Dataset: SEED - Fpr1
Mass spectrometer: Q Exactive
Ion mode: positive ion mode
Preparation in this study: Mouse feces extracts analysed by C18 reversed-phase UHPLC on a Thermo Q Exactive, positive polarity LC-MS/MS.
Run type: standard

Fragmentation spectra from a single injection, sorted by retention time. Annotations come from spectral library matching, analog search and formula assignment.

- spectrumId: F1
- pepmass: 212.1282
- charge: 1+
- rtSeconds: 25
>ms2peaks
57.0704|4 (C4H9+)
69.0705|4 (C5H9+)
70.0609|3
70.0654|15 (C4H8N+)
71.0497|4 (C4H7O+)
72.0810|4 (C4H10N+)
82.0266|7
82.9447|4
83.0218|4
84.9599|15
86.0967|20 (C5H12N+)
88.0757|4 (C4H10NO+)
88.9525|5
89.0599|5
95.0854|5 (C7H11+)
98.0604|5 (C5H8NO+)
102.9705|4
105.0333|14 (C7H5O+)
111.9686|5
114.0549|7 (C5H8NO2+)
126.9552|5
127.9691|7
143.9971|8
149.0596|27 (C9H9O2+)
152.1070|22 (C9H14NO+)
153.1142|4
180.1024|5 (C10H14NO2+)
188.9693|4
194.1180|8 (C11H16NO2+)
212.1287|100 (C11H18NO3+ precursor)
Composition C11H18NO3+; not identified further. (p = 0.93).
Candidates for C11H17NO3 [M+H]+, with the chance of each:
Dioxethedrin, CCNC(C)C(O)c1ccc(O)c(O)c1, p=24%
something else, p=76%

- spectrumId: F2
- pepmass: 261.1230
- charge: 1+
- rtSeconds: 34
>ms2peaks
57.0702|6
70.0654|88 (C4H8N+ pyrrolinium (proline/pyrrolidine immonium))
84.9599|12
90.9766|4
98.0600|21 (C5H8NO+)
107.0493|28 (C7H7O+ hydroxybenzyl)
113.0711|3 (C5H9N2O+)
136.0758|100 (C8H10NO+ tyrosine immonium)
147.0437|8 (C9H7O2+)
154.0735|7
155.0818|22 (C7H11N2O2+)
233.1288|10 (C13H17N2O2+)
237.9081|28
242.0819|12
255.9196|9
261.1231|87 (C14H17N2O3+ precursor)
Level 2: cyclo(tyrosyl-prolyl) | C14H16N2O3 | [M+H]+ | O=C1NC(Cc2ccc(O)cc2)C(=O)N2CCCC12. Compound class: Carboxylic acids and derivatives.

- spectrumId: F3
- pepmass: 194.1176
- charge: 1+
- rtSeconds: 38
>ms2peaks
58.0656|16 (C3H8N+)
89.0597|7
107.0491|3 (C7H7O+)
107.9600|2
108.9612|3
109.9587|12
133.0861|2
135.0441|55 (C8H7O2+)
136.0477|3
138.0660|2
142.9782|2
153.0271|7
153.9485|2
169.0221|2
170.9732|3
171.0380|8
171.9592|2
176.9723|3
194.1176|100 (C11H16NO2+ precursor)
Ion C11H16NO2+, likely [M+H]+ of C11H15NO2; structure open. (p = 0.93)

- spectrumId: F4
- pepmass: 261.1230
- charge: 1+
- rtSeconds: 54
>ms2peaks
57.0703|9
70.0654|79 (C4H8N+ pyrrolinium (proline/pyrrolidine immonium))
84.9600|15
98.0600|20 (C5H8NO+)
107.0490|29 (C7H7O+ hydroxybenzyl)
113.0709|4 (C5H9N2O+)
136.0757|100 (C8H10NO+ tyrosine immonium)
147.0437|4 (C9H7O2+)
154.0739|4
155.0819|18 (C7H11N2O2+)
233.1285|8 (C13H17N2O2+)
237.9079|27
255.9187|7
261.1233|99 (C14H17N2O3+ precursor)
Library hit: cyclo(tyrosyl-prolyl); C14H16N2O3; [M+H]+; O=C1NC(Cc2ccc(O)cc2)C(=O)N2CCCC12. (Organic acids and derivatives > Carboxylic acids and derivatives)

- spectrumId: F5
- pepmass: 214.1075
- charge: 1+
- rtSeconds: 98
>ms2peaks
59.0496|7 (C3H7O+)
84.9598|11
86.0600|5 (C4H8NO+)
98.0601|6 (C5H8NO+)
101.0598|35 (C5H9O2+)
126.0914|56 (C7H12NO+)
149.9412|10
154.0863|100 (C8H12NO2+)
172.9770|3
176.9381|7
182.0811|6 (C9H12NO3+)
214.1075|7 (C10H16NO4+ precursor)
Ion C10H16NO4+, likely [M+H]+ of C10H15NO4; structure open. (p = 0.92)
